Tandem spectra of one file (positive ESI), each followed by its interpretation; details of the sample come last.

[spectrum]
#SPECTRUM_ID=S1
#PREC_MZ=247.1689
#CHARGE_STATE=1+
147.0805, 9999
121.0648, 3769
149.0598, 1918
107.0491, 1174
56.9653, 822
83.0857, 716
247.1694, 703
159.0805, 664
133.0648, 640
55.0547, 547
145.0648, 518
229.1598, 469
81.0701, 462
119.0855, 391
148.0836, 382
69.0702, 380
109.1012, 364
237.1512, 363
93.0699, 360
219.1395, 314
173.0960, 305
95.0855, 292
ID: Ion formula C16H23O2+; adduct and structure open. Estimated probability 0.99. Elutes at 299 s.
Fragment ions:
- 55.0547 = C4H7+ (C12H16O2 lost)
- 81.0701 = C6H9+ (C10H14O2 lost)
- 83.0857 = C6H11+ (C10H12O2 lost)
- 107.0491 = C7H7O+ (C9H16O lost)
- 121.0648 = C8H9O+ (C8H14O lost)
- 133.0648 = C9H9O+ (C7H14O lost)
- 145.0648 = C10H9O+ (C6H14O lost)
- 147.0805 = C10H11O+ (C6H12O lost)
- 149.0598 = C9H9O2+ (C7H14 lost)
- 159.0805 = C11H11O+ (C5H12O lost)
- 229.1598 = C16H21O+ (H2O lost)
- 247.1694 = precursor

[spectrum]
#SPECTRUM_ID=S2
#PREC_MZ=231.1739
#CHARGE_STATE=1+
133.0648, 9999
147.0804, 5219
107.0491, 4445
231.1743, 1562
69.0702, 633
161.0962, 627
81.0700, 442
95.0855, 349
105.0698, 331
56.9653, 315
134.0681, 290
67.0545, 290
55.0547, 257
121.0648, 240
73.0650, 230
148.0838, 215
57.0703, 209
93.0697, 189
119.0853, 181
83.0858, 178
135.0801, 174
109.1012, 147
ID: Ion formula C16H23O+; adduct and structure open. Estimated probability 1.00. Elutes at 292 s.
Fragment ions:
- 69.0702 = C5H9+ (C11H14O lost)
- 81.0700 = C6H9+ (C10H14O lost)
- 107.0491 = C7H7O+ (C9H16 lost)
- 133.0648 = C9H9O+ (C7H14 lost)
- 147.0804 = C10H11O+ (C6H12 lost)
- 161.0962 = C11H13O+ (C5H10 lost)
- 231.1743 = precursor

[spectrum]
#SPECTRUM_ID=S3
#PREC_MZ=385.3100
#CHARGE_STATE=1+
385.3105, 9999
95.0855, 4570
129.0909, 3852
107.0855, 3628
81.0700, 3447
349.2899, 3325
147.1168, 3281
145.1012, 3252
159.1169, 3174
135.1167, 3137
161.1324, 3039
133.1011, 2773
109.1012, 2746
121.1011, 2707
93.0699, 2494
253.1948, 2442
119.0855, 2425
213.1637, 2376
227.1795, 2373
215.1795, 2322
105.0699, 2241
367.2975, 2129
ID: Ion formula C26H41O2+; adduct and structure open. Likely class: Steroids and steroid derivatives. Estimated probability 1.00. Elutes at 290 s.
Fragment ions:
- 81.0700 = C6H9+
- 93.0699 = C7H9+
- 95.0855 = C7H11+
- 105.0699 = C8H9+
- 107.0855 = C8H11+
- 109.1012 = C8H13+
- 119.0855 = C9H11+
- 129.0909 = C7H13O2+
- 135.1167 = C10H15+
- 145.1012 = C11H13+
- 147.1168 = C11H15+
- 159.1169 = C12H15+
- 161.1324 = C12H17+
- 213.1637 = C16H21+ (C10H20O2 lost)
- 215.1795 = C16H23+ (C10H18O2 lost)
- 227.1795 = C17H23+ (C9H18O2 lost)
- 253.1948 = C19H25+ (C7H16O2 lost)
- 349.2899 = C26H37+ (2 H2O lost)
- 367.2975 = C26H39O+ (H2O lost)
- 385.3105 = precursor

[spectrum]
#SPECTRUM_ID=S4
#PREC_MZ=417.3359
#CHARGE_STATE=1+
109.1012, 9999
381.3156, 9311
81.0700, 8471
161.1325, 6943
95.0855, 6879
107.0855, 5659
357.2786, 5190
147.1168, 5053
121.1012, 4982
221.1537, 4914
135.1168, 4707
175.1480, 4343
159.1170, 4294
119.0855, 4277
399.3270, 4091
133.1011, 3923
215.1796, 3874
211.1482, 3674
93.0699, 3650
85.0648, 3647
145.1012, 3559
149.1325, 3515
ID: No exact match. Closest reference: zymosterone, CC(C)=CCCC(C)C1CCC2C3=C(CCC21C)C1(C)CCC(=O)CC1CC3 ([M+H]+ 383.3308), shifted by +34.0055 (+H2O2). (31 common, 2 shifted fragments) So [M+H]+ of C27H44O3. The scaffold is a hypothesis. Elutes at 320 s.
Fragment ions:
- 81.0700 = C6H9+
- 93.0699 = C7H9+
- 95.0855 = C7H11+
- 107.0855 = C8H11+
- 109.1012 = C8H13+
- 119.0855 = C9H11+
- 135.1168 = C10H15+
- 145.1012 = C11H13+
- 147.1168 = C11H15+
- 149.1325 = C11H17+
- 159.1170 = C12H15+
- 161.1325 = C12H17+
- 175.1480 = C13H19+
- 211.1482 = C16H19+
- 215.1796 = C16H23+
- 221.1537 = C14H21O2+ (C13H24O lost)
- 381.3156 = C27H41O+ (2 H2O lost)
- 399.3270 = C27H43O2+ (H2O lost)

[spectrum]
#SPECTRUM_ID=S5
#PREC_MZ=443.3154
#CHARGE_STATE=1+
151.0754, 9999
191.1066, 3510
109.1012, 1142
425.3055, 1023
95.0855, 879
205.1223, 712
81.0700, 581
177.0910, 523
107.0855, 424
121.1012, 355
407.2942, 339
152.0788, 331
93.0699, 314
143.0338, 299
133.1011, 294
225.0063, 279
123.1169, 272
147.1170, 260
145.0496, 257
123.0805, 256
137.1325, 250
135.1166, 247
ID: Ion formula C28H43O4+; adduct and structure open. Likely class: Prenol lipids. Estimated probability 1.00. Elutes at 315 s.
Fragment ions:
- 81.0700 = C6H9+
- 95.0855 = C7H11+
- 107.0855 = C8H11+
- 109.1012 = C8H13+
- 151.0754 = C9H11O2+
- 177.0910 = C11H13O2+
- 191.1066 = C12H15O2+
- 205.1223 = C13H17O2+
- 425.3055 = C28H41O3+ (H2O lost)

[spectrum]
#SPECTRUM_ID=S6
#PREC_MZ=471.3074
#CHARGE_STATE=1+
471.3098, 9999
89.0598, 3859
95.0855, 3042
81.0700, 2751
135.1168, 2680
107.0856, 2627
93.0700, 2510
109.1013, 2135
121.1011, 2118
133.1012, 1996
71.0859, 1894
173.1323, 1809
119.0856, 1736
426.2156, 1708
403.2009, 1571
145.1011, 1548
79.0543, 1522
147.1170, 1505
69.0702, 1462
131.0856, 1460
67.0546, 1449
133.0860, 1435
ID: Formula only (level 4): C29H42O5, [M+H]+. Elutes at 350 s.
Fragment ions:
- 67.0546 = C5H7+
- 69.0702 = C5H9+
- 71.0859 = C5H11+
- 79.0543 = C6H7+
- 81.0700 = C6H9+
- 93.0700 = C7H9+
- 95.0855 = C7H11+
- 107.0856 = C8H11+
- 109.1013 = C8H13+
- 119.0856 = C9H11+
- 131.0856 = C10H11+
- 135.1168 = C10H15+
- 145.1011 = C11H13+
- 147.1170 = C11H15+
- 173.1323 = C13H17+
- 471.3098 = precursor

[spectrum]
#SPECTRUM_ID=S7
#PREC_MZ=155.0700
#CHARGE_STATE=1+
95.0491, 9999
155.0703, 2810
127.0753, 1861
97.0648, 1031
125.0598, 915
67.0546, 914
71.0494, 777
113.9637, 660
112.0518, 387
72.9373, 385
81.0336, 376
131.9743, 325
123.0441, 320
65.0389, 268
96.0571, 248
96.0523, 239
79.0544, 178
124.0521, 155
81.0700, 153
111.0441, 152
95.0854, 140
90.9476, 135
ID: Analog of 3,4-Dimethoxy-5-hydroxybenzaldehyde (COc1cc(C=O)cc(O)c1OC); mass difference -27.9949, -CO. (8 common, 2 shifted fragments) Formula C8H10O3, [M+H]+. The link is tentative. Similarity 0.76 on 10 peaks. Elutes at 312 s.
Fragment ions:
- 65.0389 = C5H5+ (C3H6O3 lost)
- 67.0546 = C5H7+ (C3H4O3 lost)
- 95.0491 = C6H7O+ (C2H4O2 lost)
- 123.0441 = C7H7O2+ (CH4O lost)
- 127.0753 = C7H11O2+ (CO lost)
- 155.0703 = precursor

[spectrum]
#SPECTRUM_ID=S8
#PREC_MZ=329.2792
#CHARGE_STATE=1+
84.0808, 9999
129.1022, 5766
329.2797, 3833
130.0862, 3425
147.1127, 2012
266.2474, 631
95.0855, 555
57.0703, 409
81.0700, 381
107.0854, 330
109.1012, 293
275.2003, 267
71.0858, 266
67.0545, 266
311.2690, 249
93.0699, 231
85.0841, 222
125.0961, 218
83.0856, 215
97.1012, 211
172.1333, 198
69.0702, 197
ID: Likely formula C18H36N2O3 ([M+H]+, ion C18H37N2O3+). Likely class: Carboxylic acids and derivatives. Estimated probability 0.81. Elutes at 304 s.
Fragment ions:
- 57.0703 = C4H9+
- 84.0808 = C5H10N+
- 95.0855 = C7H11+
- 129.1022 = C6H13N2O+
- 130.0862 = C6H12NO2+ (C12H25NO lost)
- 147.1127 = C6H15N2O2+ (C12H22O lost)
- 266.2474 = C17H32NO+ (CH5NO2 lost)
- 329.2797 = precursor
Chance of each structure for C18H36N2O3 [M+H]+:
- Lys-C12:0, CCCCCCCCCCCC(=O)NC(CCCCN)C(=O)O (0.28)
- Lauroyl Lysine, CCCCCCCCCCCC(=O)NCCCCC(N)C(=O)O (0.05)
- not listed (0.67)

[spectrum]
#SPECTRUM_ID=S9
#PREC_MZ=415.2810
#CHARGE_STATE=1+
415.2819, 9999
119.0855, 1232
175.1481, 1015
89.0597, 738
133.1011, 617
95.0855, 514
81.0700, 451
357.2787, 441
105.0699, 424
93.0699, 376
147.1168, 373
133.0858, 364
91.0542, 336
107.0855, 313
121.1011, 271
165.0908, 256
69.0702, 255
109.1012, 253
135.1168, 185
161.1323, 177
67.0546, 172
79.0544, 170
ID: Ion formula C24H40NaO4+; adduct and structure open. Estimated probability 0.97. Elutes at 342 s.
Fragment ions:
- 67.0546 = C5H7+
- 69.0702 = C5H9+
- 79.0544 = C6H7+
- 81.0700 = C6H9+
- 91.0542 = C7H7+
- 93.0699 = C7H9+
- 95.0855 = C7H11+
- 105.0699 = C8H9+
- 107.0855 = C8H11+
- 109.1012 = C8H13+
- 119.0855 = C9H11+
- 135.1168 = C10H15+
- 147.1168 = C11H15+
- 161.1323 = C12H17+
- 165.0908 = C10H13O2+
- 175.1481 = C13H19+
- 357.2787 = C24H37O2+ (H3NaO2 lost)
- 415.2819 = precursor

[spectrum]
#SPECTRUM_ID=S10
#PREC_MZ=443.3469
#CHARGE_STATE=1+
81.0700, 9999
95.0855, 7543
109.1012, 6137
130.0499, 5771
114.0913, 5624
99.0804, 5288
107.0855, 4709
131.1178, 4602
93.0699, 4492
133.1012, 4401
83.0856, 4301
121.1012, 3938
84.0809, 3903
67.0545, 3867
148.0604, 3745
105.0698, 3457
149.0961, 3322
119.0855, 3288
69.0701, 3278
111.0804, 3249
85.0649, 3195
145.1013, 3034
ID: Ion formula probably C24H47N2O5+. Estimated probability 0.66. Elutes at 288 s.
Fragment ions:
- 67.0545 = C5H7+
- 69.0701 = C5H9+
- 81.0700 = C6H9+
- 83.0856 = C6H11+
- 84.0809 = C5H10N+
- 85.0649 = C5H9O+
- 93.0699 = C7H9+
- 95.0855 = C7H11+
- 99.0804 = C6H11O+
- 105.0698 = C8H9+
- 107.0855 = C8H11+
- 109.1012 = C8H13+
- 111.0804 = C7H11O+
- 114.0913 = C6H12NO+
- 119.0855 = C9H11+
- 130.0499 = C5H8NO3+
- 131.1178 = C6H15N2O+
- 145.1013 = C11H13+
- 148.0604 = C5H10NO4+
- 149.0961 = C10H13O+

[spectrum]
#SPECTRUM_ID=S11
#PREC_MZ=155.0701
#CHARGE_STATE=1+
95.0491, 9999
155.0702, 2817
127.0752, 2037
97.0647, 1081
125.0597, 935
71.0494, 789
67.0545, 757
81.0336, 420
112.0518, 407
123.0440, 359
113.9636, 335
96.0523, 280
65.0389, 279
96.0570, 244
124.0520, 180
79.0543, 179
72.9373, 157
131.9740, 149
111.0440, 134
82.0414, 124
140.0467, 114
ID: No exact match. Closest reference: 3,4-Dimethoxy-5-hydroxybenzaldehyde, COc1cc(C=O)cc(O)c1OC ([M+H]+ 183.0652), shifted by -27.9949 (-CO). 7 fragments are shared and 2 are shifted. Likely C8H10O3, observed as [M+H]+. The formula is firmer than the structure. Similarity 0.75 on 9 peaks. Elutes at 345 s.
Fragment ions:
- 65.0389 = C5H5+ (C3H6O3 lost)
- 67.0545 = C5H7+ (C3H4O3 lost)
- 95.0491 = C6H7O+ (C2H4O2 lost)
- 123.0440 = C7H7O2+ (CH4O lost)
- 127.0752 = C7H11O2+ (CO lost)
- 155.0702 = precursor

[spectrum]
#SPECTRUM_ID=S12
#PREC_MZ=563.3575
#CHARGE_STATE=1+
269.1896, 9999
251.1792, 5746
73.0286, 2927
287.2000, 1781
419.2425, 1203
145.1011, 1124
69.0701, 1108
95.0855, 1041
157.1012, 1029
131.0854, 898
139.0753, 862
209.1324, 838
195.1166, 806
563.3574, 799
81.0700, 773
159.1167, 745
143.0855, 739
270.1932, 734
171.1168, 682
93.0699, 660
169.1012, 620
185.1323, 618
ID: Likely formula C32H50O8 ([M+H]+, ion C32H51O8+). Likely class: Steroids and steroid derivatives. Estimated probability 0.98. Elutes at 340 s.
Fragment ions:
- 69.0701 = C5H9+
- 73.0286 = C3H5O2+
- 81.0700 = C6H9+
- 93.0699 = C7H9+
- 95.0855 = C7H11+
- 131.0854 = C10H11+
- 139.0753 = C8H11O2+
- 143.0855 = C11H11+
- 145.1011 = C11H13+
- 157.1012 = C12H13+
- 159.1167 = C12H15+
- 169.1012 = C13H13+
- 171.1168 = C13H15+
- 185.1323 = C14H17+
- 195.1166 = C15H15+
- 209.1324 = C16H17+
- 251.1792 = C19H23+
- 269.1896 = C19H25O+
- 287.2000 = C19H27O2+
- 419.2425 = C24H35O6+ (C8H16O2 lost)
- 563.3574 = precursor
Chance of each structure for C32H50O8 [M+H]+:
- CC1CCC2(OC1)OC1CC3C4CC=C5CC(O)CC(OC6OCC(O)C(O)C6O)C5(C)C4CCC3(C)C1C2C (in silico) (0.07)
- CC1CCC2(OC1)OC1CC3C4CC=C5CC(OC6OCC(O)C(O)C6O)CC(O)C5(C)C4CCC3(C)C1C2C (in silico) (0.03)
- not listed (0.90)

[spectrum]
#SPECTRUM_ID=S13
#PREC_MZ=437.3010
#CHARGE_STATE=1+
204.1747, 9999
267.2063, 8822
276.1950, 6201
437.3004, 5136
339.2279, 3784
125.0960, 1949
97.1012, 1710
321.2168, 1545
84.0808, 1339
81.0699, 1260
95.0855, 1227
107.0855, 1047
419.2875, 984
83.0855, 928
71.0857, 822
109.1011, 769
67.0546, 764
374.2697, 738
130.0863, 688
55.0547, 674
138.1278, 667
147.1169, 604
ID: Ion formula probably C24H41N2O5+. Estimated probability 0.64. Elutes at 308 s.
Fragment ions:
- 55.0547 = C4H7+
- 67.0546 = C5H7+
- 71.0857 = C5H11+
- 81.0699 = C6H9+
- 83.0855 = C6H11+
- 84.0808 = C5H10N+
- 95.0855 = C7H11+
- 97.1012 = C7H13+
- 107.0855 = C8H11+
- 109.1011 = C8H13+
- 125.0960 = C8H13O+
- 130.0863 = C6H12NO2+
- 138.1278 = C9H16N+
- 147.1169 = C11H15+
- 204.1747 = C14H22N+
- 267.2063 = C15H27N2O2+ (C9H14O3 lost)
- 276.1950 = C17H26NO2+ (C7H15NO3 lost)
- 321.2168 = C18H29N2O3+ (C6H12O2 lost)
- 339.2279 = C18H31N2O4+ (C6H10O lost)
- 374.2697 = C23H36NO3+ (CH5NO2 lost)
- 437.3004 = precursor

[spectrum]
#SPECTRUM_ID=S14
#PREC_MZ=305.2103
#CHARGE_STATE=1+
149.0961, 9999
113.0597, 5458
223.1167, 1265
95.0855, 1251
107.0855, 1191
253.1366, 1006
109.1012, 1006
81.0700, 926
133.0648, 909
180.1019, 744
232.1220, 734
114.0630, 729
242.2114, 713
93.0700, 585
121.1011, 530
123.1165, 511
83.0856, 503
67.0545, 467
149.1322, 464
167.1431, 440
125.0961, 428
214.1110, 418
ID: Likely formula C19H28O3 ([M+H]+, ion C19H29O3+). Estimated probability 0.92. Elutes at 288 s.
Fragment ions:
- 67.0545 = C5H7+
- 81.0700 = C6H9+
- 83.0856 = C6H11+
- 93.0700 = C7H9+
- 95.0855 = C7H11+
- 107.0855 = C8H11+ (C11H18O3 lost)
- 109.1012 = C8H13+ (C11H16O3 lost)
- 113.0597 = C6H9O2+ (C13H20O lost)
- 123.1165 = C9H15+ (C10H14O3 lost)
- 125.0961 = C8H13O+ (C11H16O2 lost)
- 133.0648 = C9H9O+ (C10H20O2 lost)
- 149.0961 = C10H13O+ (C9H16O2 lost)
- 149.1322 = C11H17+ (C8H12O3 lost)
- 167.1431 = C11H19O+ (C8H10O2 lost)

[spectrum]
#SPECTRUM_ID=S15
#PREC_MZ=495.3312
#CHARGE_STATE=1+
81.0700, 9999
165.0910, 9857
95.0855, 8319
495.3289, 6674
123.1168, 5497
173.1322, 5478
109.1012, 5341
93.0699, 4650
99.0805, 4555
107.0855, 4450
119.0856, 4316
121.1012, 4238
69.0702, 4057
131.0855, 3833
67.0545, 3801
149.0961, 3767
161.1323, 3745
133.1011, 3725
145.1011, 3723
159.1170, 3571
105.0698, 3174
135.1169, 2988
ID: Ion formula C28H47O7+; adduct and structure open. Estimated probability 0.99. Elutes at 328 s.
Fragment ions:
- 67.0545 = C5H7+
- 69.0702 = C5H9+
- 81.0700 = C6H9+
- 93.0699 = C7H9+
- 95.0855 = C7H11+
- 99.0805 = C6H11O+
- 105.0698 = C8H9+
- 107.0855 = C8H11+
- 109.1012 = C8H13+
- 119.0856 = C9H11+
- 123.1168 = C9H15+
- 131.0855 = C10H11+
- 135.1169 = C10H15+
- 145.1011 = C11H13+
- 149.0961 = C10H13O+
- 159.1170 = C12H15+
- 161.1323 = C12H17+
- 165.0910 = C10H13O2+
- 173.1322 = C13H17+
- 495.3289 = precursor
Chance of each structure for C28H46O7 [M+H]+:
- Pladienolide A, CCC(O)C(C)C1OC1CC(C)C=CC=C(C)C1OC(=O)CC(O)CCC(C)(O)C(O)C=CC1C (0.10)
- CCC(O)C(C)C1OC1CC(C)C=CC=CC1OC(=O)C(C)C(O)CCC(C)(O)C(O)C=CC1C (0.07)
- CCC(O)C(C)C1OC1CC(C)(O)C=CC=C(C)C1OC(=O)CC(O)CCC(C)(O)CC=CC1C (0.04)
- CCC(O)C(C)C1OC1CC(C)C=CC=C(C)C1OC(=O)CC(O)CCC(C)(O)CCC(=O)C1C (0.03)
- not listed (0.76)

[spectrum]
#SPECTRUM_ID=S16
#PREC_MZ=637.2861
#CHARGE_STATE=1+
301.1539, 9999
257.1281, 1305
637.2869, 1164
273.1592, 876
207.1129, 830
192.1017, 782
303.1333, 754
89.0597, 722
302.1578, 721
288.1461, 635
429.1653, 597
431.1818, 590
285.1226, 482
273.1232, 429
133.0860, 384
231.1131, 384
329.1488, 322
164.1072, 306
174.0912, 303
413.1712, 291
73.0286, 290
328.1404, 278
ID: Not annotated. Elutes at 299 s.

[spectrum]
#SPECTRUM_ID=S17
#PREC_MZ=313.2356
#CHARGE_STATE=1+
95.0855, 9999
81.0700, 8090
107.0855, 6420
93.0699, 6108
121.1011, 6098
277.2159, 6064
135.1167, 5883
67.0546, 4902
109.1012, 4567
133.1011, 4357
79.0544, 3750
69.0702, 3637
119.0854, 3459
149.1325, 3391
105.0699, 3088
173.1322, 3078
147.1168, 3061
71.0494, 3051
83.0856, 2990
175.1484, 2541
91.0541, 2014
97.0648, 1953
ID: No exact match. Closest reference: FA 18:2;O ([M+H]+ 297.2424), shifted by +15.9949 (+O). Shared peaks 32, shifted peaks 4. Likely C18H32O4, observed as [M+H]+. Likely change: an extra oxygen (hydroxylated or oxidized form). Treat the relationship as a lead only. Elutes at 314 s.
Fragment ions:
- 67.0546 = C5H7+
- 69.0702 = C5H9+
- 71.0494 = C4H7O+
- 79.0544 = C6H7+
- 81.0700 = C6H9+
- 83.0856 = C6H11+
- 91.0541 = C7H7+
- 93.0699 = C7H9+
- 95.0855 = C7H11+
- 97.0648 = C6H9O+
- 105.0699 = C8H9+
- 107.0855 = C8H11+
- 109.1012 = C8H13+
- 119.0854 = C9H11+ (C9H22O4 lost)
- 135.1167 = C10H15+ (C8H18O4 lost)
- 147.1168 = C11H15+ (C7H18O4 lost)
- 149.1325 = C11H17+ (C7H16O4 lost)
- 277.2159 = C18H29O2+ (2 H2O lost)

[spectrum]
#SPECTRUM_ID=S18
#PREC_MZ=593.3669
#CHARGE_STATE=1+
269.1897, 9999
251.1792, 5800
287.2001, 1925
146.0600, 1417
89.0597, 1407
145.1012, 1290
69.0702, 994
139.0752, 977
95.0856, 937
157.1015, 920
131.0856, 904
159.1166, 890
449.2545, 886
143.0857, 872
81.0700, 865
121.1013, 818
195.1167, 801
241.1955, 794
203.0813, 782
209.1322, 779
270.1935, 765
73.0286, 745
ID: Likely formula C33H52O9 ([M+H]+, ion C33H53O9+). Likely class: Steroids and steroid derivatives. Estimated probability 0.94. Elutes at 322 s.
Fragment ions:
- 69.0702 = C5H9+
- 73.0286 = C3H5O2+
- 81.0700 = C6H9+
- 95.0856 = C7H11+
- 131.0856 = C10H11+
- 139.0752 = C8H11O2+
- 143.0857 = C11H11+
- 145.1012 = C11H13+
- 157.1015 = C12H13+
- 159.1166 = C12H15+
- 195.1167 = C15H15+
- 209.1322 = C16H17+
- 241.1955 = C18H25+
- 251.1792 = C19H23+
- 269.1897 = C19H25O+
- 287.2001 = C19H27O2+
- 449.2545 = C25H37O7+ (C8H16O2 lost)

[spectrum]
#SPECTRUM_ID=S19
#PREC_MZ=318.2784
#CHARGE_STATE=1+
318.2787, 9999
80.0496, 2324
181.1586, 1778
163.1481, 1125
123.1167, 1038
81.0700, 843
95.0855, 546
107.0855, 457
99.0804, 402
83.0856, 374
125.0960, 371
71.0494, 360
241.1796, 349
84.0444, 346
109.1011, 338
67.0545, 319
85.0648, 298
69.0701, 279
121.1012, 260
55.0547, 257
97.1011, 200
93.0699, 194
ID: Ion formula C21H36NO+; adduct and structure open. Estimated probability 1.00. Elutes at 332 s.
Fragment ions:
- 55.0547 = C4H7+
- 67.0545 = C5H7+
- 69.0701 = C5H9+
- 71.0494 = C4H7O+
- 80.0496 = C5H6N+
- 81.0700 = C6H9+
- 83.0856 = C6H11+
- 84.0444 = C4H6NO+
- 85.0648 = C5H9O+
- 93.0699 = C7H9+
- 95.0855 = C7H11+
- 97.1011 = C7H13+
- 99.0804 = C6H11O+
- 107.0855 = C8H11+
- 109.1011 = C8H13+
- 123.1167 = C9H15+ (C12H21NO lost)
- 125.0960 = C8H13O+ (C13H23N lost)
- 163.1481 = C12H19+ (C9H17NO lost)
- 181.1586 = C12H21O+ (C9H15N lost)
- 318.2787 = precursor

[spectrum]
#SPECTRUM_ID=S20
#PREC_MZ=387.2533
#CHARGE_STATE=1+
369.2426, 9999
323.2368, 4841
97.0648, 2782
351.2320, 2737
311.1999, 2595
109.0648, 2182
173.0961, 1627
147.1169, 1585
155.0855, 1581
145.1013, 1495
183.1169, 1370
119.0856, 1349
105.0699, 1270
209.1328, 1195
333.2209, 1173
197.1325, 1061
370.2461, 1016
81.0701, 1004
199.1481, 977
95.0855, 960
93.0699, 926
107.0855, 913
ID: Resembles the [M+H]+ spectrum of Dehydrocholic acid (CC(CCC(=O)O)C1CCC2C3C(=O)CC4CC(=O)CCC4(C)C3CC(=O)C12C, m/z 403.2479); the precursor differs by -O. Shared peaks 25, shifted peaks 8. That gives C24H34O4 ([M+H]+). Treat the relationship as a lead only. Elutes at 307 s.
Fragment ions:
- 81.0701 = C6H9+
- 93.0699 = C7H9+
- 95.0855 = C7H11+
- 105.0699 = C8H9+
- 107.0855 = C8H11+
- 109.0648 = C7H9O+
- 119.0856 = C9H11+
- 145.1013 = C11H13+
- 147.1169 = C11H15+
- 155.0855 = C12H11+
- 183.1169 = C14H15+
- 197.1325 = C15H17+ (C9H18O4 lost)
- 209.1328 = C16H17+ (C8H18O4 lost)
- 323.2368 = C23H31O+ (CH2O2 + H2O lost)
- 333.2209 = C24H29O+ (3 H2O lost)
- 351.2320 = C24H31O2+ (2 H2O lost)
- 369.2426 = C24H33O3+ (H2O lost)

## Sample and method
Source: Homo sapiens
Instrument: Q Exactive
Study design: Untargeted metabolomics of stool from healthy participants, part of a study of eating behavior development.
Clinical group: healthy
Method: C18 RP-UHPLC, Q Exactive, positive mode
Extract: ethanol-water (9:1)
Material: stool
Dataset: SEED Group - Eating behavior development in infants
Tags: Metabolomics
